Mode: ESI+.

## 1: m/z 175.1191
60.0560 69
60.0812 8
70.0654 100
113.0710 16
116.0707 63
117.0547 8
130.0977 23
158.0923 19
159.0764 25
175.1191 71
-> Formula C6H14N4O2, ion [M+H]+. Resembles Arginine (C(N)(CCCNC(=N)N)C(=O)O) but not peak for peak; possibly an isomer. Retention 0.2 min.
Peak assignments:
  175.1191: C6H15N4O2+ (precursor)
  158.0923: C6H12N3O2+ (NH3 lost)
  130.0977: C5H12N3O+ (CH3NO lost)
  116.0707: C5H10NO2+ (CH5N3 lost)
  113.0710: C5H9N2O+ (CH6N2O lost)
  70.0654: C4H8N+

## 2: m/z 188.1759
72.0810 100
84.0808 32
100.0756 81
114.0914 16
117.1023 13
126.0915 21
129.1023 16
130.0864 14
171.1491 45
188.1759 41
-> Putatively N1-Acetylspermidine (C9H21N3O, [M+H]+): CC(=O)NCCCNCCCCN. Class: Organic acids and derivatives / Carboximidic acids and derivatives. Retention 0.2 min.
Peak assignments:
  188.1759: C9H22N3O+ (precursor)
  171.1491: C9H19N2O+ (NH3 lost)
  129.1023: C6H13N2O+ (*CNCCCNC(C)=O)
  117.1023: C5H13N2O+ (*NCCCNC(C)=O)
  114.0914: C6H12NO+ (C3H10N2 lost)
  100.0756: C5H10NO+ (*CCCNC(C)=O)
  84.0808: C5H10N+
  72.0810: C4H10N+ (*CCCCN)

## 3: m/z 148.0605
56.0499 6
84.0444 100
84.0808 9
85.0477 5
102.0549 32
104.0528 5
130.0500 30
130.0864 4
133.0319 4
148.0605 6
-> C5H9NO4, seen as [M+H]+. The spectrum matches glutamic acid, NC(CCC(=O)O)C(=O)O (MSI level 2). Belongs to Organic acids and derivatives / Carboxylic acids and derivatives. Retention 0.3 min.
Peak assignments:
  148.0605: C5H10NO4+ (precursor)
  130.0500: C5H8NO3+ (H2O lost)
  102.0549: C4H8NO2+ (CH2O2 lost)
  84.0444: C4H6NO+ (CH2O2 + H2O lost)
  56.0499: C3H6N+ (C2H4O4 lost)

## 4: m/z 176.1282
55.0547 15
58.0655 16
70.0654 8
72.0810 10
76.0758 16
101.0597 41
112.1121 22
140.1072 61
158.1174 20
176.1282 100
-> Ion C8H18NO3+, likely [M+H]+ of C8H17NO3; structure open. Retention 0.3 min.
Peak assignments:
  176.1282: C8H18NO3+ (precursor)
  158.1174: C8H16NO2+ (H2O lost)
  140.1072: C8H14NO+ (2 H2O lost)
  112.1121: C7H14N+ (CH2O2 + H2O lost)
  101.0597: C5H9O2+ (C3H9NO lost)
  76.0758: C3H10NO+
  72.0810: C4H10N+
  70.0654: C4H8N+
  58.0655: C3H8N+
  55.0547: C4H7+
Structure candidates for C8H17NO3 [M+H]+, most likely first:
  5-(2-hydroxypropylamino)pentanoic acid, CC(O)CNCCCCC(=O)O 0.33
  5-(1-hydroxypropan-2-ylamino)pentanoic acid, CC(CO)NCCCCC(=O)O 0.06
  something else 0.61

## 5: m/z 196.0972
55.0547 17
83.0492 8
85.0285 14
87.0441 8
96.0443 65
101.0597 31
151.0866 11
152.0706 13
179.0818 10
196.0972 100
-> Ion formula C10H14NO3+; adduct and structure open. Retention 0.3 min.
Peak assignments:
  196.0972: C10H14NO3+ (precursor)
  152.0706: C8H10NO2+ (C2H4O lost)
  101.0597: C5H9O2+ (C5H5NO lost)
  96.0443: C5H6NO+
  87.0441: C4H7O2+
  85.0285: C4H5O2+
  83.0492: C5H7O+
  55.0547: C4H7+

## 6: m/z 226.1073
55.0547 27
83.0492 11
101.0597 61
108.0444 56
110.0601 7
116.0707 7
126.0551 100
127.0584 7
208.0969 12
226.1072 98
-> Ion formula C11H16NO4+; adduct and structure open. Retention 0.4 min.
Peak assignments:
  226.1072: C11H16NO4+ (precursor)
  208.0969: C11H14NO3+ (H2O lost)
  126.0551: C6H8NO2+
  116.0707: C5H10NO2+
  110.0601: C6H8NO+
  108.0444: C6H6NO+
  101.0597: C5H9O2+
  83.0492: C5H7O+
  55.0547: C4H7+

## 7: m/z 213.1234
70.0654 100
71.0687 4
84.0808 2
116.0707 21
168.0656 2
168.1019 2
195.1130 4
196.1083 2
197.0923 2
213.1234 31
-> Ion formula C10H17N2O3+; adduct and structure open. Likely class: Carboxylic acids and derivatives. Retention 0.4 min.
Peak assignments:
  213.1234: C10H17N2O3+ (precursor)
  116.0707: C5H10NO2+ (C5H7NO lost)
  70.0654: C4H8N+

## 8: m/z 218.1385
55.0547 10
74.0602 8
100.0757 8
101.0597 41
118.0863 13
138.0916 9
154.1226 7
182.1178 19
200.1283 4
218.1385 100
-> Ion formula C10H20NO4+; adduct and structure open. Retention 0.4 min.
Peak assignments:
  218.1385: C10H20NO4+ (precursor)
  200.1283: C10H18NO3+ (H2O lost)
  182.1178: C10H16NO2+ (2 H2O lost)
  154.1226: C9H16NO+ (CH2O2 + H2O lost)
  138.0916: C8H12NO+ (C2H8O3 lost)
  118.0863: C5H12NO2+
  101.0597: C5H9O2+
  100.0757: C5H10NO+
  74.0602: C3H8NO+
  55.0547: C4H7+

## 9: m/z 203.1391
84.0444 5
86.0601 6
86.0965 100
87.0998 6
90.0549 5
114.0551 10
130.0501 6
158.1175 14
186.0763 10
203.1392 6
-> Ion C9H19N2O3+, likely [M+H]+ of C9H18N2O3; structure open. Likely class: Carboxylic acids and derivatives. Retention 0.4 min.
Peak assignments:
  203.1392: C9H19N2O3+ (precursor)
  158.1175: C8H16NO2+ (CH3NO lost)
  130.0501: C5H8NO3+ (C4H11N lost)
  114.0551: C5H8NO2+ (C4H11NO lost)
  90.0549: C3H8NO2+
  86.0965: C5H12N+
  86.0601: C4H8NO+
  84.0444: C4H6NO+
Structure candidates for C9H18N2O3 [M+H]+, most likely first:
  Leu-ala, CC(C)CC(N)C(=O)NC(C)C(=O)O 0.22
  H-ile-ala-oh, CCC(C)C(N)C(=O)NC(C)C(=O)O 0.06
  something else 0.72

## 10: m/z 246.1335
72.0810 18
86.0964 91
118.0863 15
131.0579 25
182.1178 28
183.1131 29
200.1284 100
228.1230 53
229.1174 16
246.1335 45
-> Ion formula C11H20NO5+; adduct and structure open. Retention 0.4 min.
Peak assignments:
  246.1335: C11H20NO5+ (precursor)
  228.1230: C11H18NO4+ (H2O lost)
  200.1284: C10H18NO3+ (CH2O2 lost)
  182.1178: C10H16NO2+ (CH2O2 + H2O lost)
  118.0863: C5H12NO2+
  86.0964: C5H12N+
  72.0810: C4H10N+

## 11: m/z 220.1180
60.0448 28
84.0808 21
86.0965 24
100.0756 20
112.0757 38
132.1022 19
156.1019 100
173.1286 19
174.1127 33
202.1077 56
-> Ion formula C9H18NO5+; adduct and structure open. Retention 0.5 min.
Peak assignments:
  202.1077: C9H16NO4+ (H2O lost)
  174.1127: C8H16NO3+ (CH2O2 lost)
  156.1019: C8H14NO2+ (CH2O2 + H2O lost)
  132.1022: C6H14NO2+ (C3H4O3 lost)
  112.0757: C6H10NO+
  100.0756: C5H10NO+
  86.0965: C5H12N+
  84.0808: C5H10N+
  60.0448: C2H6NO+

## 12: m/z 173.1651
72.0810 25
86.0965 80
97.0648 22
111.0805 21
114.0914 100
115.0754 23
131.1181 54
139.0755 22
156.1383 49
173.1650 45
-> Ion C9H21N2O+, likely [M+H]+ of C9H20N2O; structure open. Retention 0.5 min.
Peak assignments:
  173.1650: C9H21N2O+ (precursor)
  156.1383: C9H18NO+ (NH3 lost)
  131.1181: C6H15N2O+ (C3H6 lost)
  114.0914: C6H12NO+ (C3H9N lost)
  86.0965: C5H12N+ (C4H9NO lost)
  72.0810: C4H10N+

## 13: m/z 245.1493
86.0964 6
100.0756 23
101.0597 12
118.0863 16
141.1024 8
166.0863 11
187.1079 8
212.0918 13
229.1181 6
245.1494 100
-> Ion formula C11H21N2O4+; adduct and structure open. Likely class: Carboxylic acids and derivatives. Retention 0.5 min.
Peak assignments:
  245.1494: C11H21N2O4+ (precursor)
  229.1181: C10H17N2O4+ (CH4 lost)
  187.1079: C8H15N2O3+ (C3H6O lost)
  166.0863: C9H12NO2+ (C2H9NO2 lost)
  141.1024: C7H13N2O+
  118.0863: C5H12NO2+
  101.0597: C5H9O2+
  100.0756: C5H10NO+
  86.0964: C5H12N+

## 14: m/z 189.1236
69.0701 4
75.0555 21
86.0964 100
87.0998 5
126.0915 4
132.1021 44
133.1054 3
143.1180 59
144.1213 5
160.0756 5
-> Ion C8H17N2O3+, likely [M+H]+ of C8H16N2O3; structure open. Likely class: Carboxylic acids and derivatives. Retention 0.5 min.
Peak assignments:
  143.1180: C7H15N2O+ (CH2O2 lost)
  132.1021: C6H14NO2+ (C2H3NO lost)
  86.0964: C5H12N+
  75.0555: C2H7N2O+
  69.0701: C5H9+
Structure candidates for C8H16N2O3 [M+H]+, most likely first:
  Gly-Ile, CCC(C)C(NC(=O)CN)C(=O)O 0.15
  Gly-Leu, CC(C)CC(NC(=O)CN)C(=O)O 0.12
  something else 0.73

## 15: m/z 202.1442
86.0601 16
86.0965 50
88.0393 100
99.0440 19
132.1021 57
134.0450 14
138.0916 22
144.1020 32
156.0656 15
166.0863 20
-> Ion C10H20NO3+, likely [M+H]+ of C10H19NO3; structure open. Likely class: Carboxylic acids and derivatives. Retention 0.6 min.
Peak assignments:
  144.1020: C7H14NO2+ (C3H6O lost)
  138.0916: C8H12NO+ (C2H8O2 lost)
  132.1021: C6H14NO2+ (C4H6O lost)
  99.0440: C5H7O2+
  88.0393: C3H6NO2+
  86.0965: C5H12N+
  86.0601: C4H8NO+
Structure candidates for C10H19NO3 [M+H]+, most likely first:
  CC(=O)CCNC(CC(C)C)C(=O)O (in silico) 0.18
  something else 0.82

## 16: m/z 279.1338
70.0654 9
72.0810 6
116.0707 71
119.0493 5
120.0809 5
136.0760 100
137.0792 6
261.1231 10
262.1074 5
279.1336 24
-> Level 2: tyrosyl-proline | C14H18N2O4 | [M+H]+ | NC(Cc1ccc(O)cc1)C(=O)N1CCCC1C(=O)O. (Organic acids and derivatives > Carboxylic acids and derivatives). Retention 0.6 min.
Peak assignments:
  279.1336: C14H19N2O4+ (precursor)
  262.1074: C14H16NO4+ (NH3 lost)
  136.0760: C8H10NO+ tyrosine immonium
  120.0809: C8H10N+ phenylalanine immonium
  119.0493: C8H7O+
  116.0707: C5H10NO2+ (*N1CCCC1C(=O)O)
  72.0810: C4H10N+
  70.0654: C4H8N+ pyrrolinium (proline/pyrrolidine immonium)

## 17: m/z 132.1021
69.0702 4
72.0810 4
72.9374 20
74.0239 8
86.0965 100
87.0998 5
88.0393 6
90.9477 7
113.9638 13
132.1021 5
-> Ion C6H14NO2+, likely [M+H]+ of C6H13NO2; structure open. Likely class: Carboxylic acids and derivatives. Retention 0.7 min.
Peak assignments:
  132.1021: C6H14NO2+ (precursor)
  88.0393: C3H6NO2+ (C3H8 lost)
  86.0965: C5H12N+ (CH2O2 lost)
  74.0239: C2H4NO2+ (C4H10 lost)
Structure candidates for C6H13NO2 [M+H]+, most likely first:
  Leucine, CC(C)CC(N)C(=O)O 0.29
  Isoleucine, CCC(C)C(N)C(=O)O 0.12
  Norleucine, CCCCC(N)C(=O)O 0.05
  something else 0.54

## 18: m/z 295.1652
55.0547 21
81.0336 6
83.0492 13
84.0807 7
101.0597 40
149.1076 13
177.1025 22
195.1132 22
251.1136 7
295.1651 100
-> Ion formula C15H23N2O4+; adduct and structure open. Retention 0.7 min.
Peak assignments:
  295.1651: C15H23N2O4+ (precursor)
  195.1132: C10H15N2O2+
  177.1025: C10H13N2O+
  149.1076: C9H13N2+
  101.0597: C5H9O2+
  84.0807: C5H10N+
  83.0492: C5H7O+
  81.0336: C5H5O+
  55.0547: C4H7+

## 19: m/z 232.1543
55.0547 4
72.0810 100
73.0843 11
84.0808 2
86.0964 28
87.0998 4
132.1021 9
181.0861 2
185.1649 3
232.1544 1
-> Ion formula C11H22NO4+; adduct and structure open. Likely class: Carboxylic acids and derivatives. Retention 0.8 min.
Peak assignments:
  232.1544: C11H22NO4+ (precursor)
  132.1021: C6H14NO2+
  86.0964: C5H12N+
  72.0810: C4H10N+
  55.0547: C4H7+

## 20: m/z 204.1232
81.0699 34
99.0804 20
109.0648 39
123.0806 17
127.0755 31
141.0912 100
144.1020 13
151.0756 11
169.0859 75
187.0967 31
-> Ion formula C9H18NO4+; adduct and structure open. Retention 0.8 min.
Peak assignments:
  187.0967: C9H15O4+ (NH3 lost)
  169.0859: C9H13O3+ (H2O + NH3 lost)
  151.0756: C9H11O2+ (2 H2O + NH3 lost)
  141.0912: C8H13O2+ (CH5NO2 lost)
  127.0755: C7H11O2+ (C2H7NO2 lost)
  123.0806: C8H11O+ (CH7NO3 lost)
  109.0648: C7H9O+ (C2H9NO3 lost)
  99.0804: C6H11O+
  81.0699: C6H9+

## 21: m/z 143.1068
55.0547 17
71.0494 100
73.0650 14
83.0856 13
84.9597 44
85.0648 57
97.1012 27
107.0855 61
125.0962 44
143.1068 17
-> Ion formula C8H15O2+; adduct and structure open. Retention 0.9 min.
Peak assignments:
  143.1068: C8H15O2+ (precursor)
  125.0962: C8H13O+ (H2O lost)
  107.0855: C8H11+ (2 H2O lost)
  97.1012: C7H13+ (CH2O2 lost)
  85.0648: C5H9O+ (C3H6O lost)
  83.0856: C6H11+ (C2H4O2 lost)
  73.0650: C4H9O+ (C4H6O lost)
  71.0494: C4H7O+ (C4H8O lost)
  55.0547: C4H7+ (C4H8O2 lost)

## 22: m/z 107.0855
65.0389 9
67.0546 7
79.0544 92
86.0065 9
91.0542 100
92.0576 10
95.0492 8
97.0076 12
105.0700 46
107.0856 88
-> Ion formula C8H11+; adduct and structure open. Retention 0.9 min.
Peak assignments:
  107.0856: C8H11+ (precursor)
  91.0542: C7H7+ (CH4 lost)
  79.0544: C6H7+ (C2H4 lost)
  67.0546: C5H7+ (C3H4 lost)
  65.0389: C5H5+ (C3H6 lost)
Structure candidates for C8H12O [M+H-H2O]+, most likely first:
  2,5-dimethylcyclohexa-2,4-dien-1-ol, CC1=CC=C(C)C(O)C1 0.07
  1,5-dimethylcyclohexa-2,4-dien-1-ol, CC1=CC=CC(C)(O)C1 0.06
  1,4-dimethylcyclohexa-2,4-dien-1-ol, CC1=CCC(C)(O)C=C1 0.05
  something else 0.82

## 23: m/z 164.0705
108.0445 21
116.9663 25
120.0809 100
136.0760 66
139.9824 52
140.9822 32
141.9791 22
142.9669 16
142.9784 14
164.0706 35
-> Ion C9H10NO2+, likely [M+H]+ of C9H9NO2; structure open. Retention 0.9 min.
Peak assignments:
  164.0706: C9H10NO2+ (precursor)
  136.0760: C8H10NO+ (CO lost)
  120.0809: C8H10N+ (CO2 lost)
  108.0445: C6H6NO+ (C3H4O lost)
Structure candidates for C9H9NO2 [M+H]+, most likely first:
  4-phenyl-1,3-oxazolidin-2-one, O=C1NC(c2ccccc2)CO1 0.44
  4,7-dihydroisoindole-2-carboxylic acid, O=C(O)n1cc2c(c1)CC=CC2 0.04
  something else 0.52

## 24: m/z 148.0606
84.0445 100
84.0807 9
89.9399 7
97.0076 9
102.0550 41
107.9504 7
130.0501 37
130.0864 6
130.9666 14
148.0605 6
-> C5H9NO4, seen as [M+H]+; assigned to glutamic acid, NC(CCC(=O)O)C(=O)O. Likely class: Carboxylic acids and derivatives. Retention 0.9 min.
Peak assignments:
  148.0605: C5H10NO4+ (precursor)
  130.0501: C5H8NO3+ (H2O lost)
  102.0550: C4H8NO2+ (CH2O2 lost)
  84.0445: C4H6NO+ (CH2O2 + H2O lost)
Structure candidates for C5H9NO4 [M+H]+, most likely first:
  glutamic acid, NC(CCC(=O)O)C(=O)O 0.90
  something else 0.10

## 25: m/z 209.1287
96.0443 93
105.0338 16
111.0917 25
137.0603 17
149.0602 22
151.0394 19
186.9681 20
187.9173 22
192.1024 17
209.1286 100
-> Ion formula C11H17N2O2+; adduct and structure open. Retention 1.0 min.
Peak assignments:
  209.1286: C11H17N2O2+ (precursor)
  192.1024: C11H14NO2+ (NH3 lost)
  149.0602: C9H9O2+ (C2H8N2 lost)
  137.0603: C8H9O2+ (C3H8N2 lost)
  111.0917: C6H11N2+ (C5H6O2 lost)
  105.0338: C7H5O+
  96.0443: C5H6NO+

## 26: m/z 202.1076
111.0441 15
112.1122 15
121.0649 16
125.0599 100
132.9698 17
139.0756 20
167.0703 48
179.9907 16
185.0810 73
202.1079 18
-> Ion formula C9H16NO4+; adduct and structure open. Retention 1.0 min.
Peak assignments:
  202.1079: C9H16NO4+ (precursor)
  185.0810: C9H13O4+ (NH3 lost)
  167.0703: C9H11O3+ (H2O + NH3 lost)
  139.0756: C8H11O2+ (CH5NO2 lost)
  125.0599: C7H9O2+ (C2H7NO2 lost)
  121.0649: C8H9O+ (CH7NO3 lost)
  111.0441: C6H7O2+ (C3H9NO2 lost)

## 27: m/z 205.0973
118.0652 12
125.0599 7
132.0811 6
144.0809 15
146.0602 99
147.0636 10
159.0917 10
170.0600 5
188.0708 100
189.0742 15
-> Tryptophan, C11H12N2O2, [M+H]+, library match (level 2). SMILES NC(Cc1c[nH]c2ccccc12)C(=O)O Could also be O=C(O)CNCc1c[nH]c2ccccc12. Retention 1.1 min.
Peak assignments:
  188.0708: C11H10NO2+ (NH3 lost)
  170.0600: C11H8NO+ (H2O + NH3 lost)
  159.0917: C10H11N2+ (CH2O2 lost)
  146.0602: C9H8NO+ (C2H5NO lost)
  144.0809: C10H10N+ (CH3NO2 lost)
  132.0811: C9H10N+ (C2H3NO2 lost)
  118.0652: C8H8N+ (C3H5NO2 lost)

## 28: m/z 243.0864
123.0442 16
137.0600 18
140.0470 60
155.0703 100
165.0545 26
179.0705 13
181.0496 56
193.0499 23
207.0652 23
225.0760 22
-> Formula C11H14O6 ([M+H]+), rings plus double bonds: 5. No structure assigned. Retention 1.3 min.
Peak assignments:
  225.0760: C11H13O5+ (H2O lost)
  207.0652: C11H11O4+ (2 H2O lost)
  193.0499: C10H9O4+ (CH6O2 lost)
  181.0496: C9H9O4+ (C2H6O2 lost)
  179.0705: C10H11O3+ (CH2O2 + H2O lost)
  165.0545: C9H9O3+ (C2H6O3 lost)
  155.0703: C8H11O3+ (C3H4O3 lost)
  140.0470: C7H8O3+•
  137.0600: C8H9O2+
  123.0442: C7H7O2+

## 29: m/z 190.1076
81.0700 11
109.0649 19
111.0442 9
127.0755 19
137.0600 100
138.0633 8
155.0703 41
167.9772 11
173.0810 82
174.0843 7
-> Ion C8H16NO4+, likely [M+NH4]+ of C8H12O4; structure open. Retention 1.4 min.
Peak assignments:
  173.0810: C8H13O4+ (NH3 lost)
  155.0703: C8H11O3+ (H2O + NH3 lost)
  137.0600: C8H9O2+ (2 H2O + NH3 lost)
  127.0755: C7H11O2+ (CH5NO2 lost)
  111.0442: C6H7O2+ (C2H9NO2 lost)
  109.0649: C7H9O+ (CH7NO3 lost)
  81.0700: C6H9+

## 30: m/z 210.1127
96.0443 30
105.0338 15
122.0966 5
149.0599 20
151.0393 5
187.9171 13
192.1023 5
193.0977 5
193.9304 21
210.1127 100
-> Ion formula C11H16NO3+; adduct and structure open. Retention 1.6 min.
Peak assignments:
  210.1127: C11H16NO3+ (precursor)
  192.1023: C11H14NO2+ (H2O lost)
  151.0393: C8H7O3+ (C3H9N lost)
  149.0599: C9H9O2+ (C2H7NO lost)
  122.0966: C8H12N+ (C3H4O3 lost)
  105.0338: C7H5O+
  96.0443: C5H6NO+
Structure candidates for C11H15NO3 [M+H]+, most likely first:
  N,N-bis(2-hydroxyethyl)benzamide, O=C(c1ccccc1)N(CCO)CCO 0.19
  something else 0.81

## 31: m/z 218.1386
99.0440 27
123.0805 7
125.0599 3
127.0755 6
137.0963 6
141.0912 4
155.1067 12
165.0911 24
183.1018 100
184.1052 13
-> Ion C10H20NO4+, likely [M+NH4]+ of C10H16O4; structure open. Retention 1.7 min.
Peak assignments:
  183.1018: C10H15O3+ (H2O + NH3 lost)
  165.0911: C10H13O2+ (2 H2O + NH3 lost)
  155.1067: C9H15O2+ (CH5NO2 lost)
  137.0963: C9H13O+ (CH7NO3 lost)
  127.0755: C7H11O2+ (C3H9NO2 lost)
  123.0805: C8H11O+ (C2H9NO3 lost)
  99.0440: C5H7O2+
Structure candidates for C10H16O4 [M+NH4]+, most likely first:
  6,9-dioxo-decanoic acid, CC(=O)CCC(=O)CCCCC(=O)O 0.18
  something else 0.82

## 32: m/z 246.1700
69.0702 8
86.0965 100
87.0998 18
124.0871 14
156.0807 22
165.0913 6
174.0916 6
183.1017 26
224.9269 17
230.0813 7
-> Ion formula C12H24NO4+; adduct and structure open. Likely class: Carboxylic acids and derivatives. Retention 1.8 min.
Peak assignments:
  183.1017: C10H15O3+ (C2H9NO lost)
  165.0913: C10H13O2+ (C2H11NO2 lost)
  86.0965: C5H12N+
  69.0702: C5H9+

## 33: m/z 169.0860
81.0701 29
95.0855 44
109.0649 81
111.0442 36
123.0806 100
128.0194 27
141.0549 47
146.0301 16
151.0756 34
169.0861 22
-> Ion formula C9H13O3+; adduct and structure open. Retention 1.8 min.
Peak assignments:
  169.0861: C9H13O3+ (precursor)
  151.0756: C9H11O2+ (H2O lost)
  141.0549: C7H9O3+ (C2H4 lost)
  123.0806: C8H11O+ (CH2O2 lost)
  111.0442: C6H7O2+ (C3H6O lost)
  109.0649: C7H9O+ (C2H4O2 lost)
  95.0855: C7H11+ (C2H2O3 lost)
  81.0701: C6H9+ (C3H4O3 lost)

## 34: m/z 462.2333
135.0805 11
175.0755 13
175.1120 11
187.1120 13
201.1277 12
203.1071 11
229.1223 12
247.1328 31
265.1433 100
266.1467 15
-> Ion C21H36NO10+, likely [M+NH4]+ of C21H32O10; structure open. Likely class: Prenol lipids. Retention 1.8 min.
Peak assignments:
  265.1433: C15H21O4+
  247.1328: C15H19O3+
  229.1223: C15H17O2+
  203.1071: C13H15O2+
  201.1277: C14H17O+
  187.1120: C13H15O+
  175.1120: C12H15O+
  175.0755: C11H11O2+
  135.0805: C9H11O+
Structure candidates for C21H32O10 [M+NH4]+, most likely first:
  dihydrophaseic acid 4-O-glucoside, CC(C=CC1(O)C2(C)COC1(C)CC(OC1OC(CO)C(O)C(O)C1O)C2)=CC(=O)O 0.27
  CC1C2(OC3OC(CO)C(O)C(O)C3O)CC34CC(=O)OC3(CC(O)C4C)C1(C)CO2 0.05
  something else 0.68

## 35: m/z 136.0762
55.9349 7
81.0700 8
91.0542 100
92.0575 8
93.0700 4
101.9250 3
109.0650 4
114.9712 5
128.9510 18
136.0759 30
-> Ion formula C8H10NO+; adduct and structure open. Likely class: Benzene and substituted derivatives. Retention 1.9 min.
Peak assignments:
  136.0759: C8H10NO+ (precursor)
  109.0650: C7H9O+ (HCN lost)
  93.0700: C7H9+ (HNCO lost)
  91.0542: C7H7+ (CH3NO lost)
  81.0700: C6H9+ (C2HNO lost)

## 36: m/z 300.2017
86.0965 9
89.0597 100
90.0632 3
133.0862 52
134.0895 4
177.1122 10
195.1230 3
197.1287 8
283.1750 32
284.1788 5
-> C12H26O7, seen as [M+NH4]+; assigned to Hexaethylene glycol, OCCOCCOCCOCCOCCOCCO. Likely class: Organooxygen compounds. Retention 1.9 min.
Peak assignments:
  283.1750: C12H27O7+ (NH3 lost)
  133.0862: C6H13O3+ (*CCOCCOCCO)
  89.0597: C4H9O2+ (*CCOCCO)
Structure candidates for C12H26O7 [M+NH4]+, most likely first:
  Hexaethylene glycol, OCCOCCOCCOCCOCCOCCO 0.93
  something else 0.07

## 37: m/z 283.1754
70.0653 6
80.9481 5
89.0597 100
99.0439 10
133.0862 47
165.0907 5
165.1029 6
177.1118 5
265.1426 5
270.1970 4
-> C12H26O7, seen as [M+H]+; assigned to Hexaethylene glycol, OCCOCCOCCOCCOCCOCCO. Likely class: Organooxygen compounds. Retention 1.9 min.
Peak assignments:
  177.1118: C8H17O4+ (*CCOCCOCCOCCO)
  165.0907: C10H13O2+
  133.0862: C6H13O3+ (*CCOCCOCCO)
  99.0439: C5H7O2+
  89.0597: C4H9O2+ (*CCOCCO)
Structure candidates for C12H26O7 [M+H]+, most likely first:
  Hexaethylene glycol, OCCOCCOCCOCCOCCOCCO 0.92
  something else 0.08

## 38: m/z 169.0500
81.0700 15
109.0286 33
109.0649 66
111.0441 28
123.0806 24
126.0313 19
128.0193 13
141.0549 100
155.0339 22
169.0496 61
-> Ion C8H9O4+, likely [M+H]+ of C8H8O4; structure open. Retention 1.9 min.
Peak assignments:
  169.0496: C8H9O4+ (precursor)
  155.0339: C7H7O4+ (CH2 lost)
  141.0549: C7H9O3+ (CO lost)
  126.0313: C6H6O3+•
  111.0441: C6H7O2+ (C2H2O2 lost)
  109.0286: C6H5O2+ (C2H4O2 lost)
  81.0700: C6H9+ (C2O4 lost)
Structure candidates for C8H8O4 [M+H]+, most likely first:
  2,6-Dimethoxyquinone, COC1=CC(=O)C=C(OC)C1=O 0.25
  2,5-Dimethoxy-1,4-benzoquinone, COC1=CC(=O)C(OC)=CC1=O 0.19
  2,3-Dimethoxy-1,4-benzoquinone, COC1=C(OC)C(=O)C=CC1=O 0.07
  4,5-dimethoxycyclohexa-3,5-diene-1,2-dione, COC1=CC(=O)C(=O)C=C1OC 0.04
  3,5-dimethoxycyclohexa-3,5-diene-1,2-dione, COC1=CC(=O)C(=O)C(OC)=C1 0.03
  something else 0.42

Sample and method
Species: Homo sapiens
Acquired on: Q Exactive
Method: positive mode, Q Exactive
Material: stool
Clinical group: schizophrenia
Project: Schizophrenia and aging study
MassIVE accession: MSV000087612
